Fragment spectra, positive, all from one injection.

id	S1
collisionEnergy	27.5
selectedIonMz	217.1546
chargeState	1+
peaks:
(55.0551;37) = C4H7+;
(72.0815;100) = C4H10N+;
(83.0498;39) = C5H7O+;
(89.0603;8) = C4H9O2+;
(101.0601;16) = C5H9O2+;
(111.0444;55) = C6H7O2+;
(127.0755;7) = C7H11O2+ loss of C3H10N2O;
(129.0547;15) = C6H9O3+ loss of C4H12N2;
(155.0702;72);
(173.0808;42)
Annotation: C10H21N2O3+; most likely C10H20N2O3 as [M+H]+. No structure assigned. Likely class: Carboxylic acids and derivatives.

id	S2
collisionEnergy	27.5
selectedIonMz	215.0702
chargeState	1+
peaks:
(103.0546;38) = C8H7+;
(131.0492;100) = C9H7O+ loss of C4H4O2
Annotation: C13H11O3+; most likely C13H10O3 as [M+H]+. No structure assigned.
Possible structures for C13H10O3 [M+H]+ (probability): 0.30 1-(3-ethynoxy-5-prop-1-ynoxyphenyl)ethanone, C#COc1cc(OC#CC)cc(C(C)=O)c1; 0.11 3-benzylidene-5-methylcyclopentane-1,2,4-trione, CC1C(=O)C(=O)C(=Cc2ccccc2)C1=O; 0.11 prop-2-ynyl 2-prop-2-ynoxybenzoate, C#CCOC(=O)c1ccccc1OCC#C; 0.48 other

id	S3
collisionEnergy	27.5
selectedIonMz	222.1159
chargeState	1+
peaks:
(55.0551;67) = C4H7+;
(83.0861;100) = C6H11+;
(86.9905;6) = C3H3OS+;
(101.0964;14) = C6H13O+;
(105.0008;8) = C3H5O2S+;
(130.0652;19);
(148.0755;6);
(158.0601;7);
(176.0705;16);
(205.0892;16) = C9H17O3S+ loss of NH3
Annotation: The ion is C9H20NO3S+.

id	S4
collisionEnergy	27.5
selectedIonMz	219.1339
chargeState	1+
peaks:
(60.0452;100) = C2H6NO+;
(86.0970;67) = C5H12N+;
(132.1019;46) = C6H14NO2+ loss of C3H5NO2;
(158.1176;4);
(173.1285;22) = C8H17N2O2+ loss of CH2O2;
(219.1340;7) = C9H19N2O4+ (precursor)
Annotation: C9H18N2O4, seen as [M+H]+. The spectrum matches Serylleucine, CC(C)CC(NC(=O)C(N)CO)C(=O)O (MSI level 2). Regioisomers cannot be ruled out by MS2.

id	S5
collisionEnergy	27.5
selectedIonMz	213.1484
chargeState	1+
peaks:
(55.0550;19) = C4H7+;
(67.0550;74) = C5H7+;
(69.0706;25) = C5H9+;
(79.0549;41) = C6H7+;
(81.0705;100) = C6H9+;
(91.0548;25) = C7H7+;
(93.0703;59) = C7H9+;
(95.0860;23) = C7H11+;
(107.0858;29) = C8H11+;
(149.1324;26) = C11H17+ loss of CH2O2 + H2O
Annotation: The ion is C12H21O3+.

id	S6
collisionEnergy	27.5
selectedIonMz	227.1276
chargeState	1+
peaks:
(55.0551;22) = C4H7+;
(79.0549;32) = C6H7+;
(81.0705;28) = C6H9+;
(93.0704;56) = C7H9+;
(95.0860;54) = C7H11+;
(107.0858;30) = C8H11+;
(135.1168;69) = C10H15+ loss of C2H4O4;
(145.1011;40) = C11H13+ loss of CH6O4;
(163.1116;97) = C11H15O+ loss of CH2O2 + H2O;
(227.1271;100) = C12H19O4+ (precursor)
Annotation: C12H19O4+; most likely C12H18O4 as [M+H]+. No structure assigned.

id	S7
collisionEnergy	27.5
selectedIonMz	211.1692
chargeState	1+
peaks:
(67.0550;30) = C5H7+;
(69.0706;16) = C5H9+;
(81.0705;28) = C6H9+;
(95.0860;41) = C7H11+;
(107.0859;28) = C8H11+;
(109.1014;100) = C8H13+;
(119.0857;27);
(133.1012;19) = C10H13+ loss of C3H10O2;
(135.1169;69) = C10H15+ loss of C3H8O2;
(175.1481;22) = C13H19+ loss of 2 H2O
Annotation: The ion is C13H23O2+.

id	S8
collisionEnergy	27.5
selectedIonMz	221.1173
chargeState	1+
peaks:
(129.0700;21) = C10H9+ loss of C3H8O3;
(142.0778;27) = C11H10+•;
(157.1013;30) = C12H13+ loss of CH2O2 + H2O;
(161.0597;9) = C10H9O2+ loss of C3H8O;
(162.0676;15) = C10H10O2+•;
(175.0755;21) = C11H11O2+ loss of C2H6O;
(177.0910;48) = C11H13O2+ loss of C2H4O;
(185.0961;19) = C13H13O+ loss of 2 H2O;
(203.1067;100) = C13H15O2+ loss of H2O;
(221.1172;92) = C13H17O3+ (precursor)
Annotation: The ion is C13H17O3+.

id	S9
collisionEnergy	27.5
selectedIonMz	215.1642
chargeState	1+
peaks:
(55.0551;27) = C4H7+;
(67.0550;34) = C5H7+;
(69.0707;28) = C5H9+;
(81.0705;80) = C6H9+;
(95.0860;100) = C7H11+;
(97.0652;22) = C6H9O+;
(105.0701;24) = C8H9+;
(119.0856;35) = C9H11+ loss of C3H12O3;
(133.1014;22) = C10H13+ loss of C2H10O3;
(161.1325;67) = C12H17+ loss of 3 H2O
Annotation: C12H23O3+; most likely C12H22O3 as [M+H]+. No structure assigned.

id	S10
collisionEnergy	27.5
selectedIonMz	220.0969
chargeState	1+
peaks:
(95.0497;10) = C6H7O+;
(107.0495;62) = C7H7O+;
(135.0805;72) = C9H11O+ loss of C3H3NO2;
(163.0753;100) = C10H11O2+ loss of C2H3NO
Annotation: The ion is C12H14NO3+.

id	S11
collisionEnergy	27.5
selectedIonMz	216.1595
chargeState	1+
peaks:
(83.0498;5) = C5H7O+;
(86.0970;100) = C5H12N+;
(111.0445;7) = C6H7O2+;
(128.1071;48) = C7H14NO+ loss of C4H8O2;
(155.0702;9);
(170.1176;47) = C9H16NO2+ loss of C2H6O;
(173.0809;5);
(174.1491;7) = C9H20NO2+ loss of C2H2O
Annotation: [M+H]+ of C11H21NO3: Ethyl 3-(N-butylacetamido)propionate, CCCCN(CCC(=O)OCC)C(C)=O.
Possible structures for C11H21NO3 [M+H]+ (probability): 0.94 Ethyl 3-(N-butylacetamido)propionate, CCCCN(CCC(=O)OCC)C(C)=O; 0.06 other

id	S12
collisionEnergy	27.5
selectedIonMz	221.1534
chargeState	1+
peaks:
(69.0706;9) = C5H9+;
(85.0290;8) = C4H5O2+;
(105.0702;7) = C8H9+;
(109.0650;7) = C7H9O+;
(119.0856;11) = C9H11+;
(123.0806;9) = C8H11O+ loss of C6H10O;
(133.1011;21) = C10H13+ loss of C4H8O2;
(151.0753;20) = C9H11O2+ loss of C5H10;
(161.1324;40) = C12H17+ loss of C2H4O2;
(221.1534;100) = C14H21O2+ (precursor)
Annotation: The ion is C14H21O2+.

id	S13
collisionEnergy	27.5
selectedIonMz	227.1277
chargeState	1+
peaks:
(67.0550;26);
(85.0654;100) = C5H9O+;
(107.0858;27) = C8H11+;
(131.0856;60) = C10H11+ loss of C2H8O4;
(145.1013;31) = C11H13+ loss of CH6O4;
(149.0961;63) = C10H13O+ loss of C2H6O3;
(163.1117;26) = C11H15O+ loss of CH2O2 + H2O;
(167.1068;32) = C10H15O2+ loss of C2H4O2;
(191.1064;60) = C12H15O2+ loss of 2 H2O;
(209.1172;48) = C12H17O3+ loss of H2O
Annotation: Level 3: C12H18O4 | [M+H]+ | 12-hydroxyjasmonic acid or isomer | O=C1CCC(CC(=O)O)C1CC=CCCO.

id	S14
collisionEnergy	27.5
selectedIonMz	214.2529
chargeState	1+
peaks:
(57.0708;11) = C4H9+;
(67.0185;1);
(71.0135;3);
(71.0862;6) = C5H11+;
(85.1018;1) = C6H13+;
(103.0547;2);
(131.0492;4);
(150.9684;1);
(197.0599;3);
(214.2528;100) = C14H32N+ (precursor)
Annotation: The ion is C14H32N+. Likely class: Organonitrogen compounds.

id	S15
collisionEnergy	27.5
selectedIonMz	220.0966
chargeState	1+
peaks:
(95.0496;5) = C6H7O+;
(107.0495;100) = C7H7O+;
(117.0702;7) = C9H9+;
(121.0286;9) = C7H5O2+ loss of C5H9NO;
(135.0804;48) = C9H11O+ loss of C3H3NO2;
(145.0649;10) = C10H9O+ loss of C2H5NO2;
(163.0753;88) = C10H11O2+ loss of C2H3NO
Annotation: The ion is C12H14NO3+.

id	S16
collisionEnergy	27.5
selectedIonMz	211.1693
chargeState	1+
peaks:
(55.0551;17) = C4H7+;
(67.0550;36) = C5H7+;
(69.0706;18) = C5H9+;
(81.0705;31) = C6H9+;
(95.0860;48) = C7H11+;
(107.0859;30) = C8H11+;
(109.1015;100) = C8H13+;
(119.0857;22);
(135.1168;60) = C10H15+ loss of C3H8O2;
(175.1482;19) = C13H19+ loss of 2 H2O
Annotation: The ion is C13H23O2+.

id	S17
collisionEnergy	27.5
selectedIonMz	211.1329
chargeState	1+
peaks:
(67.0550;14) = C5H7+;
(81.0705;27) = C6H9+;
(95.0496;78) = C6H7O+;
(95.0860;26) = C7H11+;
(109.1014;24) = C8H13+;
(123.1170;100) = C9H15+ loss of C3H4O3;
(137.0961;38) = C9H13O+ loss of C3H6O2;
(139.0752;15) = C8H11O2+ loss of C4H8O;
(151.1118;17) = C10H15O+ loss of C2H4O2;
(179.1066;52) = C11H15O2+ loss of CH4O
Annotation: The ion is C12H19O3+.

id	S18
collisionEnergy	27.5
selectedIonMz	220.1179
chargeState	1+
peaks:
(72.0452;16) = C3H6NO+;
(85.0654;9) = C5H9O+;
(90.0555;100) = C3H8NO2+;
(98.0241;17) = C4H4NO2+;
(116.0345;12) = C4H6NO3+;
(124.0759;19) = C7H10NO+ loss of C2H8O4;
(142.0862;9) = C7H12NO2+ loss of C2H6O3;
(184.0969;20) = C9H14NO3+ loss of 2 H2O;
(202.1072;28) = C9H16NO4+ loss of H2O;
(220.1176;24) = C9H18NO5+ (precursor)
Annotation: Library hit: pantothenic acid; C9H17NO5; [M+H]+; CC(C)(CO)C(O)C(=O)NCCC(=O)O.

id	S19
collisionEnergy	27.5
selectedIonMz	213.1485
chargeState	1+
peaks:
(55.0551;19) = C4H7+;
(67.0550;75) = C5H7+;
(69.0706;22) = C5H9+;
(79.0549;38) = C6H7+;
(81.0705;100) = C6H9+;
(91.0547;25) = C7H7+;
(93.0704;59) = C7H9+;
(95.0860;23) = C7H11+;
(107.0859;30) = C8H11+;
(149.1324;29) = C11H17+ loss of CH2O2 + H2O
Annotation: The ion is C12H21O3+.
Possible structures for C12H22O4 [M+H-H2O]+ (probability): 0.13 Dodecanedioic acid, O=C(O)CCCCCCCCCCC(=O)O; 0.87 other

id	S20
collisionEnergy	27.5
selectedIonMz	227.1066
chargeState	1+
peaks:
(95.0497;26) = C6H7O+;
(105.0703;15) = C8H9+;
(115.0545;19) = C9H7+;
(119.0494;55) = C8H7O+;
(129.0700;58) = C10H9+ loss of C5H6O2;
(133.0649;15) = C9H9O+ loss of C6H6O;
(134.0727;56) = C9H10O+•;
(141.0699;24) = C11H9+ loss of C4H6O2;
(185.0597;100) = C12H9O2+ loss of C3H6;
(227.1066;23) = C15H15O2+ (precursor)
Annotation: The ion is C15H15O2+.

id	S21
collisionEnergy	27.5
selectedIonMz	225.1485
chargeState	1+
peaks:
(91.0548;44) = C7H7+;
(93.0704;46) = C7H9+;
(105.0702;45) = C8H9+;
(107.0859;100) = C8H11+;
(119.0859;42) = C9H11+;
(121.1014;46) = C9H13+;
(137.0961;55) = C9H13O+ loss of C4H8O2;
(149.0961;61) = C10H13O+ loss of C3H8O2;
(167.1068;70) = C10H15O2+ loss of C3H6O;
(189.1273;42) = C13H17O+ loss of 2 H2O
Annotation: The ion is C13H21O3+.

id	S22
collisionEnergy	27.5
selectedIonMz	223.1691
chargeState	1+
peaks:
(81.0705;21) = C6H9+;
(83.0497;12) = C5H7O+;
(93.0703;15) = C7H9+;
(95.0496;100) = C6H7O+;
(95.0860;14) = C7H11+;
(97.0652;37) = C6H9O+;
(105.0702;20) = C8H9+;
(107.0859;15) = C8H11+;
(147.1168;22) = C11H15+ loss of C3H8O2;
(223.1692;21) = C14H23O2+ (precursor)
Annotation: The ion is C14H23O2+.

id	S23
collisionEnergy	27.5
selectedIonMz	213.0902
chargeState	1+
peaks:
(71.0611;6) = C3H7N2+;
(90.0343;5) = C6H4N+;
(126.0106;100) = C6H5ClN+ loss of C3H9N3;
(143.0371;10) = C6H8ClN2+ loss of C3H6N2;
(171.0683;8) = C8H12ClN2+ loss of CH2N2;
(213.0899;67) = C9H14ClN4+ (precursor)
Annotation: C9H14ClN4+; most likely C9H13ClN4 as [M+H]+. No structure assigned.
Possible structures for C9H13ClN4 [M+H]+ (probability): 0.12 CCN(Cc1ccc(Cl)nc1)C(=N)N (in silico); 0.88 other

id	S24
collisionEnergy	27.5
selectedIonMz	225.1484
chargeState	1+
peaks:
(81.0705;22) = C6H9+;
(85.0290;100) = C4H5O2+;
(109.1014;11) = C8H13+;
(121.1015;10) = C9H13+;
(123.1170;77) = C9H15+;
(141.0213;43);
(180.0322;13);
(191.0926;18);
(207.0432;82);
(207.1377;14) = C13H19O2+ loss of H2O
Annotation: The ion is C13H21O3+.
Possible structures for C13H20O3 [M+H]+ (probability): 0.18 CC(=O)CC(=O)C1=C(C)CC(O)CC1(C)C; 0.82 other

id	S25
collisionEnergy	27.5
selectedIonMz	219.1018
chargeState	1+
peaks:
(129.0700;46) = C10H9+ loss of C3H6O3;
(131.0856;37) = C10H11+ loss of C3H4O3;
(141.0699;39) = C11H9+ loss of C2H6O3;
(157.0648;24) = C11H9O+ loss of C2H6O2;
(158.0727;22) = C11H10O+•;
(159.0805;29) = C11H11O+ loss of C2H4O2;
(174.0676;82) = C11H10O2+•;
(189.0909;100) = C12H13O2+ loss of CH2O;
(201.0910;44) = C13H13O2+ loss of H2O;
(219.1015;98) = C13H15O3+ (precursor)
Annotation: The ion is C13H15O3+.

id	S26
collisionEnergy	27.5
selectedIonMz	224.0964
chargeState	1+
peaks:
(100.0221;1) = C4H6NS+;
(125.0169;3) = C5H5N2S+ loss of C4H9N3;
(125.0823;8) = C5H9N4+ loss of C4H5NS;
(126.0110;1);
(140.1178;1);
(142.0433;2) = C5H8N3S+ loss of C4H6N2;
(165.1131;1) = C8H13N4+ loss of CHNS;
(168.0336;3) = C5H6N5S+ loss of C4H8;
(191.1167;1) = C9H13N5+•;
(224.0962;100) = C9H14N5S+ (precursor)
Annotation: C9H14N5S+; most likely C9H13N5S as [M+H]+. No structure assigned.
Possible structures for C9H13N5S [M+H]+ (probability): 0.16 2,6-bis(prop-2-enylamino)-1H-1,3,5-triazine-4-thione, C=CCNc1nc(=S)nc(NCC=C)[nH]1; 0.84 other

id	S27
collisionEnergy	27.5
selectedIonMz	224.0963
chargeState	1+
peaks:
(83.0610;1) = C4H7N2+;
(100.0219;1) = C4H6NS+;
(125.0170;4) = C5H5N2S+ loss of C4H9N3;
(125.0823;8) = C5H9N4+ loss of C4H5NS;
(140.1185;1);
(142.0434;4) = C5H8N3S+ loss of C4H6N2;
(165.1132;1) = C8H13N4+ loss of CHNS;
(168.0337;5) = C5H6N5S+ loss of C4H8;
(184.0651;1) = C6H10N5S+ loss of C3H4;
(224.0962;100) = C9H14N5S+ (precursor)
Annotation: C9H14N5S+; most likely C9H13N5S as [M+H]+. No structure assigned.
Possible structures for C9H13N5S [M+H]+ (probability): 0.16 2,6-bis(prop-2-enylamino)-1H-1,3,5-triazine-4-thione, C=CCNc1nc(=S)nc(NCC=C)[nH]1; 0.84 other

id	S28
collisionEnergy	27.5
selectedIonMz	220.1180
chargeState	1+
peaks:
(72.0452;17) = C3H6NO+;
(85.0654;11) = C5H9O+;
(90.0555;100) = C3H8NO2+;
(98.0241;18) = C4H4NO2+;
(103.0758;10) = C5H11O2+;
(116.0345;14) = C4H6NO3+;
(124.0759;21) = C7H10NO+ loss of C2H8O4;
(184.0969;20) = C9H14NO3+ loss of 2 H2O;
(202.1073;28) = C9H16NO4+ loss of H2O;
(220.1179;26) = C9H18NO5+ (precursor)
Annotation: C9H17NO5, seen as [M+H]+. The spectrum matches pantothenic acid, C(CNC(=O)C(O)C(C)(C)CO)C(=O)O (MSI level 2).

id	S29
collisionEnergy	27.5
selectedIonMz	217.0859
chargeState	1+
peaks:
(83.0497;37) = C5H7O+;
(111.0444;51) = C6H7O2+;
(128.0622;29) = C10H8+•;
(129.0700;63) = C10H9+ loss of C3H4O3;
(155.0703;60);
(157.0648;77) = C11H9O+ loss of C2H4O2;
(173.0809;35);
(185.0597;37) = C12H9O2+ loss of CH4O;
(189.0910;42) = C12H13O2+ loss of CO;
(217.0860;100) = C13H13O3+ (precursor)
Annotation: The ion is C13H13O3+.

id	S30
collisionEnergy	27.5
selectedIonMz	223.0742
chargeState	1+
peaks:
(56.0503;37) = C3H6N+;
(90.0344;6) = C6H4N+;
(126.0106;100) = C6H5ClN+ loss of C4H7N3;
(193.1010;6);
(208.1243;5);
(223.0747;27) = C10H12ClN4+ (precursor)
Annotation: C10H12ClN4+; most likely C10H11ClN4 as [M+H]+. No structure assigned. Likely class: Pyridines and derivatives.
Possible structures for C10H11ClN4 [M+H]+ (probability): 0.34 Acetamiprid, CC(=NC#N)N(C)Cc1ccc(Cl)nc1; 0.04 N'-[(6-chloro-3-pyridinyl)methyl]-N-cyanopropanimidamide, CCC(=NCc1ccc(Cl)nc1)NC#N; 0.62 other

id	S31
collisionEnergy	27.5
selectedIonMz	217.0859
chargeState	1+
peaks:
(83.0497;37) = C5H7O+;
(111.0444;51) = C6H7O2+;
(128.0622;29) = C10H8+•;
(129.0700;63) = C10H9+ loss of C3H4O3;
(155.0703;60);
(157.0648;77) = C11H9O+ loss of C2H4O2;
(173.0809;35);
(185.0597;37) = C12H9O2+ loss of CH4O;
(189.0910;42) = C12H13O2+ loss of CO;
(217.0860;100) = C13H13O3+ (precursor)
Annotation: The ion is C13H13O3+.

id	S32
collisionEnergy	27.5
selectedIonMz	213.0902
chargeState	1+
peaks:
(71.0611;6) = C3H7N2+;
(90.0343;5) = C6H4N+;
(126.0106;100) = C6H5ClN+ loss of C3H9N3;
(143.0371;10) = C6H8ClN2+ loss of C3H6N2;
(171.0683;8) = C8H12ClN2+ loss of CH2N2;
(213.0899;67) = C9H14ClN4+ (precursor)
Annotation: C9H14ClN4+; most likely C9H13ClN4 as [M+H]+. No structure assigned.
Possible structures for C9H13ClN4 [M+H]+ (probability): 0.12 CCN(Cc1ccc(Cl)nc1)C(=N)N (in silico); 0.88 other

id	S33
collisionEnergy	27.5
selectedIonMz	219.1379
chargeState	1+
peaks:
(91.0547;34) = C7H7+;
(105.0702;34) = C8H9+;
(117.0702;30) = C9H9+;
(119.0858;30) = C9H11+;
(131.0856;95) = C10H11+ loss of C4H8O2;
(145.1011;40) = C11H13+ loss of C3H6O2;
(159.1169;20) = C12H15+ loss of C2H4O2;
(173.1326;100) = C13H17+ loss of CH2O2;
(201.1274;19) = C14H17O+ loss of H2O;
(219.1378;65) = C14H19O2+ (precursor)
Annotation: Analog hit: Dehydrocostus lactone | C=C1C(=O)OC2C1CCC(=C)C1CCC(=C)C12 | [M+H]+ | delta -12.0000 | -C. Ion C14H19O2+, neutral C14H18O2. The formula is firmer than the structure.

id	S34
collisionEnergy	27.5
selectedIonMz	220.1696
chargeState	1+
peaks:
(118.0653;10) = C8H8N+;
(132.0808;3) = C9H10N+ loss of C5H12O;
(133.0886;1);
(146.0963;3) = C10H12N+ loss of C4H10O;
(162.0913;6) = C10H12NO+ loss of C4H10;
(176.1076;4) = C11H14NO+ loss of C3H8;
(176.1433;27) = C12H18N+ loss of C2H4O;
(177.1147;1);
(190.1225;3) = C12H16NO+ loss of C2H6;
(220.1694;100) = C14H22NO+ (precursor)
Annotation: C14H22NO+; most likely C14H21NO as [M+H]+. No structure assigned.
Possible structures for C14H21NO [M+H]+ (probability): 0.14 4-(4-butylphenyl)morpholine, CCCCc1ccc(N2CCOCC2)cc1; 0.05 4-[4-(2-methylpropyl)phenyl]morpholine, CC(C)Cc1ccc(N2CCOCC2)cc1; 0.04 4-[3-(2-methylpropyl)phenyl]morpholine, CC(C)Cc1cccc(N2CCOCC2)c1; 0.77 other

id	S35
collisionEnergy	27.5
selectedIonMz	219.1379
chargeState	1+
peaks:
(91.0547;34) = C7H7+;
(105.0702;40) = C8H9+;
(117.0702;40) = C9H9+;
(119.0857;27) = C9H11+;
(131.0856;100) = C10H11+ loss of C4H8O2;
(145.1012;42) = C11H13+ loss of C3H6O2;
(159.1167;19) = C12H15+ loss of C2H4O2;
(173.1325;96) = C13H17+ loss of CH2O2;
(201.1275;21) = C14H17O+ loss of H2O;
(219.1373;68) = C14H19O2+ (precursor)
Annotation: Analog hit: Dehydrocostus lactone | C=C1C(=O)OC2C1CCC(=C)C1CCC(=C)C12 | [M+H]+ | delta -12.0000 | -C. Formula C14H18O2, [M+H]+. The link is tentative.

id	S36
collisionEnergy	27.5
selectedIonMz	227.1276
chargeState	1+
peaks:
(67.0549;31);
(85.0654;100) = C5H9O+;
(93.0704;28) = C7H9+;
(97.0652;30) = C6H9O+;
(107.0859;35) = C8H11+;
(131.0855;61) = C10H11+ loss of C2H8O4;
(149.0960;63) = C10H13O+ loss of C2H6O3;
(167.1067;30) = C10H15O2+ loss of C2H4O2;
(191.1064;50) = C12H15O2+ loss of 2 H2O;
(209.1171;51) = C12H17O3+ loss of H2O
Annotation: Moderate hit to 12-hydroxyjasmonic acid, O=C(O)CC1CCC(=O)C1CC=CCCO; C12H18O4 as [M+H]+. The formula is firmer than the structure.

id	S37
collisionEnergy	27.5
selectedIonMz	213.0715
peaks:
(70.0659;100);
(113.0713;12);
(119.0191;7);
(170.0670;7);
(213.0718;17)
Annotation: Unassigned.

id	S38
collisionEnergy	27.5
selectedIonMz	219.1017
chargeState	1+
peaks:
(129.0701;41) = C10H9+ loss of C3H6O3;
(131.0857;38) = C10H11+ loss of C3H4O3;
(141.0699;35) = C11H9+ loss of C2H6O3;
(157.0649;22) = C11H9O+ loss of C2H6O2;
(158.0726;21) = C11H10O+•;
(159.0806;24) = C11H11O+ loss of C2H4O2;
(174.0675;72) = C11H10O2+•;
(189.0910;98) = C12H13O2+ loss of CH2O;
(201.0910;38) = C13H13O2+ loss of H2O;
(219.1015;100) = C13H15O3+ (precursor)
Annotation: The ion is C13H15O3+.

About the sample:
Study organism: Scutellaria barbata
Instrument: Q Exactive
Title: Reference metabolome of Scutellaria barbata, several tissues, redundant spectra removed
